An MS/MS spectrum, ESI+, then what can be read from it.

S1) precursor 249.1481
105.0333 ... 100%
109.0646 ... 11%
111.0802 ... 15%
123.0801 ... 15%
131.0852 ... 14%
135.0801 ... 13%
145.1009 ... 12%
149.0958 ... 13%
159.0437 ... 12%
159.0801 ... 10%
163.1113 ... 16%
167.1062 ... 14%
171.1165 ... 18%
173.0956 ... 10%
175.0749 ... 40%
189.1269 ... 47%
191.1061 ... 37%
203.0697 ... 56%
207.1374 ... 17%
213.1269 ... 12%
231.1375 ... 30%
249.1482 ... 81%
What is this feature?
The ion is C15H21O3+. Estimated probability 1.00. Retention 191 s.
Assigned peaks: m/z 105.0333 C7H5O+; m/z 109.0646 C7H9O+; m/z 111.0802 C7H11O+; m/z 123.0801 C8H11O+; m/z 131.0852 C10H11+; m/z 135.0801 C9H11O+; m/z 145.1009 C11H13+; m/z 149.0958 C10H13O+; m/z 159.0801 C11H11O+ (C4H10O2 lost); m/z 163.1113 C11H15O+ (C4H6O2 lost); m/z 167.1062 C10H15O2+ (C5H6O lost); m/z 171.1165 C13H15+ (C2H6O3 lost); m/z 173.0956 C12H13O+ (C3H8O2 lost); m/z 175.0749 C11H11O2+ (C4H10O lost); m/z 189.1269 C13H17O+ (C2H4O2 lost); m/z 191.1061 C12H15O2+ (C3H6O lost); m/z 207.1374 C13H19O2+ (C2H2O lost); m/z 213.1269 C15H17O+ (2 H2O lost); m/z 231.1375 C15H19O2+ (H2O lost); m/z 249.1482 precursor

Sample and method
Study organism: Homo sapiens
MS platform: Q Exactive
This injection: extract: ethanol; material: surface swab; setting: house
Data set: Homechem LCMS data
Keywords: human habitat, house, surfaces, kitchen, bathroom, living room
